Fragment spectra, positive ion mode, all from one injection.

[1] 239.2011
81.0701 8 C6H9+ (C9H18O2 lost)
83.0857 12 C6H11+ (C9H16O2 lost)
85.0285 13 C4H5O2+ (C11H22 lost)
93.0700 6 C7H9+ (C8H18O2 lost)
95.0856 9 C7H11+ (C8H16O2 lost)
97.0649 31 C6H9O+ (C9H18O lost)
101.0963 9 C6H13O+ (C9H14O lost)
107.0856 5 C8H11+ (C7H16O2 lost)
109.1012 7 C8H13+ (C7H14O2 lost)
111.0805 9 C7H11O+ (C8H16O lost)
123.0804 5 C8H11O+ (C7H16O lost)
127.0754 8 C7H11O2+ (C8H16 lost)
137.0963 6 C9H13O+ (C6H14O lost)
139.1119 15 C9H15O+ (C6H12O lost)
155.1068 12 C9H15O2+ (C6H12 lost)
167.1432 40 C11H19O+ (C4H8O lost)
221.1903 21 C15H25O+ (H2O lost)
239.2009 100 C15H27O2+ (precursor)
What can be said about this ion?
Ion formula C15H27O2+; adduct and structure open. (p = 1.00). RT = 6.1 min

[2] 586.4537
85.1013 2
87.0441 7 C4H7O2+
89.0599 100 C4H9O2+
109.1013 2
131.0705 2
133.0860 73
149.0235 2
177.1123 20 C8H17O4+
221.1389 3
239.1498 2
283.1758 3
301.0589 2
327.2009 3
357.0681 2
359.2352 2
371.2291 3
415.2543 31 C18H39O10+ (C11H25N lost)
586.4537 2 C29H64NO10+ (precursor)
What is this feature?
Likely formula C29H60O10 ([M+NH4]+, ion C29H64NO10+). Likely class: Organooxygen compounds. (p = 0.97). RT = 6.1 min.
Possible structures for C29H60O10 [M+NH4]+ (probability): CCCCCCCCCCCOCCOCCOCCOCCOCCOCCOCCOCCOCCO: 17%; CCCCCCCCCC(C)OCCOCCOCCOCCOCCOCCOCCOCCOCCO (in silico): 5%; something else: 78%

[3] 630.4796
87.0442 12 C4H7O2+
89.0599 100 C4H9O2+
91.0574 8
91.8866 5
95.0856 5 C7H11+
109.1014 6 C8H13+
123.1171 3
133.0861 80
177.1121 19 C8H17O4+
221.1384 4 C10H21O5+
223.0645 5
285.0095 5
355.0702 5
356.0710 4
357.0692 6
373.0970 3
459.2797 20 C20H43O11+ (C11H25N lost)
630.4832 4 C31H68NO11+ (precursor)
What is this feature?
Likely formula C31H64O11 ([M+NH4]+, ion C31H68NO11+). Likely class: Organooxygen compounds. (p = 0.95). RT = 6.1 min.
Possible structures for C31H64O11 [M+NH4]+ (probability): CCCCCCCCCCCOCCOCCOCCOCCOCCOCCOCCOCCOCCOCCO: 13%; CCCCCCCCCC(C)OCCOCCOCCOCCOCCOCCOCCOCCOCCOCCO (in silico): 3%; something else: 84%

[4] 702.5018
87.0441 29 C4H7O2+
89.0598 93 C4H9O2+
91.0575 18
103.0390 100 C4H7O3+
133.0860 73
147.0655 10 C6H11O4+
175.0965 7 C8H15O4+
177.1122 16 C8H17O4+
223.0642 9
225.0435 10
283.2633 8 C18H35O2+
285.0096 13
299.0630 12
355.0699 18
359.0292 12
429.0901 7
517.2884 16
702.4991 8 C34H72NO13+ (precursor)
Best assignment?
Likely formula C34H68O13 ([M+NH4]+, ion C34H72NO13+). Likely class: Carboxylic acids and derivatives. (p = 0.94). RT = 6.2 min

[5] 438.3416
87.0442 37 C4H7O2+
89.0598 70 C4H9O2+
103.0390 100 C4H7O3+
103.0754 9 C5H11O2+
107.0704 6 C4H11O3+
121.0860 32 C5H13O3+
131.0703 36 C6H11O3+
133.0860 68
147.0652 15 C6H11O4+
149.0234 6
151.0966 7 C6H15O4+
163.0966 4 C7H15O4+
175.0966 10 C8H15O4+
195.1227 5 C8H19O5+
207.1228 53 C9H19O5+
235.1178 37 C10H19O6+
239.1491 12 C10H23O6+ (C12H25NO lost)
253.1283 69 C10H21O7+ (C12H27N lost)
What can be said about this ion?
Likely formula C22H44O7 ([M+NH4]+, ion C22H48NO7+). Likely class: Carboxylic acids and derivatives. (p = 0.92). RT = 6.2 min.
Possible structures for C22H44O7 [M+NH4]+ (probability): 3,6,9,12,15-Pentaoxaheptacosanoicacid, CCCCCCCCCCCCOCCOCCOCCOCCOCC(=O)O: 15%; CCCCCCCCCCCCOC(=O)COCCOCCOCCOCCO (in silico): 4%; something else: 81%

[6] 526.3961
87.0442 34 C4H7O2+
89.0598 94 C4H9O2+
103.0390 100 C4H7O3+
103.0753 5 C5H11O2+
121.0860 5 C5H13O3+
131.0703 13 C6H11O3+
133.0860 74
147.0654 14 C6H11O4+
163.0960 5 C7H15O4+
175.0971 9 C8H15O4+
177.1119 15 C8H17O4+
191.0914 6 C8H15O5+
207.1227 8 C9H19O5+
235.1179 8 C10H19O6+
239.1491 4 C10H23O6+
295.1754 5 C13H27O7+
327.2016 16 C14H31O8+ (C12H25NO lost)
341.1806 36 C14H29O9+ (C12H27N lost)
Annotation?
Likely formula C26H52O9 ([M+NH4]+, ion C26H56NO9+). (p = 0.93). RT = 6.2 min

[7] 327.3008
81.0700 4
83.0858 3
85.1014 4
89.0711 100 C3H9N2O+
95.0160 5
95.0856 6 C7H11+
97.1012 2
109.1012 3
123.1168 1
281.2951 2
282.2794 88 C18H36NO+ (CH3NO lost)
299.3060 10 C18H39N2O+ (CO lost)
309.2901 5 C19H37N2O+ (H2O lost)
327.3022 15 C19H39N2O2+ (precursor)
Annotation?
Ion formula C19H39N2O2+; adduct and structure open. Likely class: Carboxylic acids and derivatives. (p = 0.99). RT = 6.3 min

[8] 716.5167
87.0442 32 C4H7O2+
89.0599 90 C4H9O2+
103.0391 100 C4H7O3+
125.0962 8 C8H13O+
131.0703 11 C6H11O3+
133.0861 69
147.0655 11 C6H11O4+
154.1228 5 C9H16NO+
172.1332 6 C9H18NO2+
175.0971 5 C8H15O4+
177.1126 19 C8H17O4+
191.0916 5 C8H15O5+
203.1280 5 C10H19O4+
235.1177 5 C10H19O6+
443.2646 7
497.3856 11
517.2853 11 C22H45O13+ (C13H29N lost)
716.5170 7 C35H74NO13+ (precursor)
What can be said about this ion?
Likely formula C35H70O13 ([M+NH4]+, ion C35H74NO13+). Likely class: Carboxylic acids and derivatives. (p = 0.90). RT = 6.4 min.
Possible structures for C35H70O13 [M+NH4]+ (probability): CCCCCCCCCCCCCOCCOCCOCCOCCOCCOCCOCCOCCOCCOCCOCC(=O)O: 23%; CCCCCCCCCOCCOCCOCCOCCOCCOCCOCCOCCOCCOCCOCC(=O)OC(C)(C)C (in silico): 5%; something else: 72%

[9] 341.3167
81.0702 1
85.0762 34 C4H9N2+
86.0602 100 C4H8NO+
95.0856 2
103.0867 50 C4H11N2O+
281.2954 17 C18H37N2+ (C2H4O2 lost)
282.2795 18 C18H36NO+ (C2H5NO lost)
299.3054 3
323.3065 2
341.3166 13 C20H41N2O2+ (precursor)
Annotation?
Likely formula C20H40N2O2 ([M+H]+, ion C20H41N2O2+). (p = 0.99). RT = 6.4 min.
Possible structures for C20H40N2O2 [M+H]+ (probability): CCCCCCCCCCCCCCCC(=O)NCCNC(C)=O (in silico): 20%; something else: 80%

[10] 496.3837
87.0442 27 C4H7O2+
89.0598 64 C4H9O2+
103.0391 100 C4H7O3+
103.0754 5 C5H11O2+
131.0704 23 C6H11O3+
133.0860 39
147.0652 12 C6H11O4+
163.0967 9 C7H15O4+
165.1124 4 C7H17O4+
175.0966 14 C8H15O4+
177.1122 18 C8H17O4+
191.0916 10 C8H15O5+
235.1180 4 C10H19O6+
251.1490 11 C11H23O6+
269.1597 10 C11H25O7+
279.1440 10
283.1755 5 C12H27O7+
297.1546 55 C12H25O8+ (C13H29N lost)
Annotation?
Likely formula C25H50O8 ([M+NH4]+, ion C25H54NO8+). Likely class: Carboxylic acids and derivatives. (p = 0.92). RT = 6.4 min

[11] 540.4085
85.1014 5 C6H13+
87.0442 28 C4H7O2+
89.0598 100 C4H9O2+
103.0391 94 C4H7O3+
103.0753 5 C5H11O2+
131.0705 12 C6H11O3+
133.0860 84
147.0653 13 C6H11O4+
149.0235 13 C8H5O3+
175.0966 9 C8H15O4+
177.1122 19 C8H17O4+
191.0915 6 C8H15O5+
207.1223 6 C9H19O5+
235.1172 8 C10H19O6+
283.2624 9 C18H35O2+
313.2741 6
327.2017 18 C14H31O8+
341.1810 35 C14H29O9+ (C13H29N lost)
Annotation?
Likely formula C27H54O9 ([M+NH4]+, ion C27H58NO9+). Likely class: Carboxylic acids and derivatives. (p = 0.96). RT = 6.4 min.
Possible structures for C27H54O9 [M+NH4]+ (probability): CCCCCCCCCCCCCOCCOCCOCCOCCOCCOCCOCC(=O)O: 27%; CCCCCCCCCCCCCOC(=O)COCCOCCOCCOCCOCCOCCO (in silico): 3%; something else: 70%

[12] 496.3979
87.0442 11 C4H7O2+
89.0598 33
95.0856 6 C7H11+
103.0390 14 C4H7O3+
131.0702 6 C6H11O3+
133.0860 23
177.1121 7
189.0916 6 C12H13O2+
273.2574 6 C20H33+
283.1754 22
297.1546 5
315.2674 7
355.2994 5
373.3099 12
379.2995 5 C27H39O+ (C2H15NO4 lost)
397.3105 33 C27H41O2+ (C2H13NO3 lost)
415.3210 100 C27H43O3+ (C2H11NO2 lost)
433.3315 44 C27H45O4+ (C2H9NO lost)
What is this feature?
Likely formula C29H50O5 ([M+NH4]+, ion C29H54NO5+). (p = 0.95). RT = 6.4 min

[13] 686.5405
87.0442 12 C4H7O2+
89.0598 100 C4H9O2+
91.0575 3
117.0917 3
131.0703 3
133.0860 85
177.1122 27 C8H17O4+
181.0259 3
221.1393 5 C10H21O5+
283.1756 3
313.1201 4
369.1825 3
415.2526 4 C18H39O10+
459.2796 29 C20H43O11+
543.1828 2
599.2585 4
655.3184 4
686.5422 26 C35H76NO11+ (precursor)
Which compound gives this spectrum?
Likely formula C35H72O11 ([M+NH4]+, ion C35H76NO11+). (p = 0.91). RT = 6.4 min.
Possible structures for C35H72O11 [M+NH4]+ (probability): CCCCCCCCCCCCCCCOCCOCCOCCOCCOCCOCCOCCOCCOCCOCCO: 33%; CCCCCCCCCCCCCC(C)OCCOCCOCCOCCOCCOCCOCCOCCOCCOCCO (in silico): 4%; something else: 63%

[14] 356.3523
81.0701 20 C6H9+
83.0857 31 C6H11+
95.0856 22 C7H11+
97.0649 8 C6H9O+
97.1012 34 C7H13+
100.0757 11 C5H10NO+
107.0855 8 C8H11+
109.1012 15 C8H13+
111.0805 9 C7H11O+
111.1169 15 C8H15+
114.0914 11 C6H12NO+
121.1012 14 C9H13+
123.1169 8 C9H15+
135.1168 17 C10H15+
149.1326 13 C11H17+
303.3047 24 C22H39+ (2 H2O + NH3 lost)
321.3153 33 C22H41O+ (H2O + NH3 lost)
338.3419 100 C22H44NO+ (H2O lost)
Identity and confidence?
Ion formula C22H46NO2+; adduct and structure open. Likely class: Fatty Acyls. (p = 1.00). RT = 6.5 min

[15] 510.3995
87.0442 26 C4H7O2+
89.0598 79 C4H9O2+
103.0390 100 C4H7O3+
103.0754 6 C5H11O2+
131.0703 24 C6H11O3+
133.0860 50
147.0652 10 C6H11O4+
149.0235 16 C8H5O3+
163.0966 10 C7H15O4+
175.0966 13 C8H15O4+
177.1122 19 C8H17O4+
191.0913 9 C8H15O5+
251.1489 13 C11H23O6+
269.1598 8 C11H25O7+
279.1437 9 C12H23O7+
283.1758 19 C12H27O7+
283.2633 35
297.1546 53 C12H25O8+
Annotation?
Likely formula C26H52O8 ([M+NH4]+, ion C26H56NO8+). (p = 0.91). RT = 6.6 min.
Possible structures for C26H52O8 [M+NH4]+ (probability): CCCCCCCCCCCCCCOCCOCCOCCOCCOCCOCC(=O)O: 13%; something else: 87%

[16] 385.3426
81.0701 5 C6H9+
91.8880 6
95.0856 6 C7H11+
97.1011 3
101.0711 56 C4H9N2O+
102.0551 100 C4H8NO2+
109.1014 4
119.0815 59 C4H11N2O2+
121.1009 4
123.1172 3
293.9914 3
305.8791 3
310.3102 5 C20H40NO+ (C2H5NO2 lost)
372.3826 3
374.1964 3
385.3445 15 C22H45N2O3+ (precursor)
What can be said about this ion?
Likely formula C22H44N2O3 ([M+H]+, ion C22H45N2O3+). (p = 0.96). RT = 6.6 min.
Possible structures for C22H44N2O3 [M+H]+ (probability): CCCCCCCCCCCCCCCCCC(=O)NC(CCN)C(=O)O (in silico): 11%; something else: 89%

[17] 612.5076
87.0443 29 C4H7O2+
89.0598 100
91.0575 4
95.0854 3
131.0709 3
133.0859 93
175.1115 3
177.1121 34
197.8987 3
206.9044 3
221.1384 6
268.8997 3
283.1749 4
327.2022 7 C14H31O8+
371.2280 63 C16H35O9+
393.9073 3
612.5061 41 C32H70NO9+ (precursor)
Best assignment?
Likely formula C32H66O9 ([M+NH4]+, ion C32H70NO9+). (p = 0.95). RT = 6.6 min.
Possible structures for C32H66O9 [M+NH4]+ (probability): CCCCCCCCCCCCCCCCOCCOCCOCCOCCOCCOCCOCCOCCO: 49%; CCCCCCCCCCCCCCC(C)OCCOCCOCCOCCOCCOCCOCCOCCO (in silico): 3%; something else: 48%

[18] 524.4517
87.0442 21 C4H7O2+
89.0598 67
109.1007 2
131.0703 1
133.0860 55
151.0965 2
175.0968 2
177.1122 19
195.1230 4
221.1389 2
239.1487 6 C10H23O6+
269.1960 1
283.1753 100 C12H27O7+
399.3102 2
479.3934 2
524.4526 33 C28H62NO7+ (precursor)
What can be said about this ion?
Likely formula C28H58O7 ([M+NH4]+, ion C28H62NO7+). (p = 0.93). RT = 6.7 min.
Possible structures for C28H58O7 [M+NH4]+ (probability): CCCCCCCCCCCCCCCCOCCOCCOCCOCCOCCOCCO: 45%; CCCCCCCCCCCCCCC(C)OCCOCCOCCOCCOCCOCCO (in silico): 4%; something else: 51%

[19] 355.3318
81.0701 4
83.0858 2
85.1014 3
89.0710 100 C3H9N2O+
91.0574 3
91.8870 3
95.0162 2
95.0856 5 C7H11+
97.1011 3
109.1012 3
123.1165 2
213.1429 3
285.0098 2
309.3260 3
310.3107 90 C20H40NO+ (CH3NO lost)
327.3377 10 C20H43N2O+ (CO lost)
337.3214 5 C21H41N2O+ (H2O lost)
355.3318 15 C21H43N2O2+ (precursor)
What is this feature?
Likely formula C21H42N2O2 ([M+H]+, ion C21H43N2O2+). (p = 0.93). RT = 6.7 min

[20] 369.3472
85.0762 33 C4H9N2+
86.0602 100 C4H8NO+
103.0867 45 C4H11N2O+
309.3266 16 C20H41N2+ (C2H4O2 lost)
310.3106 20 C20H40NO+ (C2H5NO lost)
324.3246 2
327.3376 3
351.3381 3
369.3470 12 C22H45N2O2+ (precursor)
Best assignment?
Likely formula C22H44N2O2 ([M+H]+, ion C22H45N2O2+). (p = 0.98). RT = 6.8 min.
Possible structures for C22H44N2O2 [M+H]+ (probability): CCCCCCCCCCCCCCCCCC(=O)NCCNC(C)=O (in silico): 17%; something else: 83%

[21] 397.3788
76.9508 1
105.9698 1
113.1074 23 C6H13N2+
114.0914 100 C6H12NO+
131.1179 35 C6H15N2O+
142.1230 2
161.0972 2
168.8342 1
256.0226 2
282.2792 2
309.3268 31 C20H41N2+ (C4H8O2 lost)
310.3106 66 C20H40NO+ (C4H9NO lost)
327.3366 10 C20H43N2O+ (C4H6O lost)
355.3783 2
379.3141 29
397.3784 13 C24H49N2O2+ (precursor)
What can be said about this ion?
Likely formula C24H48N2O2 ([M+H]+, ion C24H49N2O2+). Likely class: Fatty Acyls. (p = 0.93). RT = 7.1 min

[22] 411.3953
95.0854 2
155.1544 32 C9H19N2+
156.1385 100 C9H18NO+
162.0291 1
173.1649 33 C9H21N2O+
270.0122 2
281.2954 30 C18H37N2+ (C7H14O2 lost)
282.2546 1
282.2792 91 C18H36NO+ (C7H15NO lost)
299.3060 24 C18H39N2O+ (C7H12O lost)
355.2270 2
393.2931 2
393.3824 2
411.3944 15 C25H51N2O2+ (precursor)
Identity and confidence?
Likely formula C25H50N2O2 ([M+H]+, ion C25H51N2O2+). Likely class: Fatty Acyls. (p = 0.99). RT = 7.2 min.
Possible structures for C25H50N2O2 [M+H]+ (probability): CCCCCCCCCCCCCCCC(=O)NCCNC(=O)CCCCCC (in silico): 13%; something else: 87%

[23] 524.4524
85.1013 100 C6H13+
89.0598 31
97.1011 6 C7H13+
99.1167 10 C7H15+
101.0599 3
101.0961 6 C6H13O+
107.0701 4
111.1170 7 C8H15+
113.1327 8 C8H17+
117.0910 28 C6H13O2+
133.0863 4
147.1016 8 C7H15O3+
169.1952 5 C12H25+
205.1439 5 C10H21O4+
223.1539 3
227.2372 25 C15H31O+
285.2792 33 C18H37O2+
343.3216 3
Best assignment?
Likely formula C28H58O7 ([M+NH4]+, ion C28H62NO7+). Likely class: Organooxygen compounds. (p = 0.99). RT = 7.2 min.
Possible structures for C28H58O7 [M+NH4]+ (probability): CCCCCCCCCCCCOCC(C)OCC(C)OCC(C)OCC(C)OCCOCCO: 43%; something else: 57%

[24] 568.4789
85.1013 100 C6H13+
89.0599 26
91.0576 12
97.1012 10 C7H13+
99.1170 16 C7H15+
103.0754 11 C5H11O2+
113.1325 10 C8H17+
117.0911 31 C6H13O2+
133.0860 30
151.0966 8 C6H15O4+
169.1953 8 C12H25+
191.1277 11 C9H19O4+
209.1386 11 C9H21O5+
227.2369 29 C15H31O+
237.0790 22
285.2789 48 C18H37O2+
299.0616 24
355.0695 17
Which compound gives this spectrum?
Likely formula C30H62O8 ([M+NH4]+, ion C30H66NO8+). Likely class: Organooxygen compounds. (p = 0.96). RT = 7.2 min.
Possible structures for C30H62O8 [M+NH4]+ (probability): CCCCCCCCCCCCOCC(C)OCC(C)OCC(C)OCC(C)OCCOCCOCCO: 47%; something else: 53%

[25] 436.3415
83.0859 5 C6H11+
85.1013 100 C6H13+
89.0596 15
97.1015 11 C7H13+
99.0803 6 C6H11O+
99.1167 12 C7H15+
101.0966 8 C6H13O+
111.1174 7 C8H15+
113.1327 8 C8H17+
117.0910 44 C6H13O2+
149.0235 92 C8H5O3+
167.0340 14 C8H7O4+
169.1954 5 C12H25+
175.1334 5 C9H19O3+
195.1234 9
227.2371 17 C15H31O+
285.2791 18 C18H37O2+ (C8H9NO2 lost)
419.3731 24
What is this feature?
Ion formula C26H46NO4+; adduct and structure open. Likely class: Benzene and substituted derivatives. (p = 0.99). RT = 7.2 min.
Possible structures for C26H42O4 [M+NH4]+ (probability): Diisononyl phthalate, CC(C)CCCCCCOC(=O)c1ccccc1C(=O)OCCCCCCC(C)C: 11%; something else: 89%

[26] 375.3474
83.0858 6 C6H11+
85.1013 100 C6H13+
89.0597 38
97.1014 5 C7H13+
99.1171 8 C7H15+
117.0910 18 C6H13O2+
133.0860 11
151.0964 13 C6H15O4+
301.9303 6
345.1708 6
Annotation?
Ion formula C22H47O4+; adduct and structure open. Likely class: Organooxygen compounds. (p = 1.00). RT = 7.3 min

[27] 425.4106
89.0601 1
169.1701 26 C10H21N2+
170.1540 100 C10H20NO+
187.1806 24 C10H23N2O+
281.2953 23 C18H37N2+ (C8H16O2 lost)
282.2793 89 C18H36NO+ (C8H17NO lost)
299.3059 19 C18H39N2O+ (C8H14O lost)
425.4085 11 C26H53N2O2+ (precursor)
What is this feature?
Likely formula C26H52N2O2 ([M+H]+, ion C26H53N2O2+). (p = 0.99). RT = 7.4 min.
Possible structures for C26H52N2O2 [M+H]+ (probability): CCCCCCCCCCCCCCCC(=O)NCCNC(=O)CCCCCCC (in silico): 20%; something else: 80%

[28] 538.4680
83.0858 8 C6H11+
85.1013 100 C6H13+
91.8898 7
97.1012 12 C7H13+
99.1168 14 C7H15+
101.0961 10 C6H13O+
103.0758 10 C5H11O2+
111.1172 9 C8H15+
113.1328 8 C8H17+
115.0755 8 C6H11O2+
117.0912 39 C6H13O2+
169.1957 9 C12H25+
227.2374 28 C15H31O+
281.2960 9
282.2757 27
283.2820 26
285.2785 35 C18H37O2+
300.3109 9
Best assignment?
Likely formula C29H60O7 ([M+NH4]+, ion C29H64NO7+). Likely class: Organooxygen compounds. (p = 0.94). RT = 7.5 min

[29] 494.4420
83.0857 3
85.1014 100 C6H13+
97.1012 7 C7H13+
99.1169 11 C7H15+
101.0962 4 C6H13O+
111.1170 5 C8H15+
113.1326 7 C8H17+
115.0753 2
117.0911 38 C6H13O2+
127.1483 3
169.1953 7 C12H25+
175.1331 6 C9H19O3+
193.1435 2
227.2371 19 C15H31O+
233.1744 2
251.1863 2
285.2791 26
477.4151 11 C27H57O6+ (NH3 lost)
Identity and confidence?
Likely formula C27H56O6 ([M+NH4]+, ion C27H60NO6+). Likely class: Organooxygen compounds. (p = 0.98). RT = 7.6 min.
Possible structures for C27H56O6 [M+NH4]+ (probability): CCCCCCCCCCCCOCC(C)OCC(C)OCC(C)OCC(C)OCC(C)O (in silico): 20%; CCCCCCCCCCCCOC(C)COC(C)COC(C)COC(C)COC(C)CO: 7%; something else: 73%

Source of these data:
Mass spectrometer: Q Exactive
Study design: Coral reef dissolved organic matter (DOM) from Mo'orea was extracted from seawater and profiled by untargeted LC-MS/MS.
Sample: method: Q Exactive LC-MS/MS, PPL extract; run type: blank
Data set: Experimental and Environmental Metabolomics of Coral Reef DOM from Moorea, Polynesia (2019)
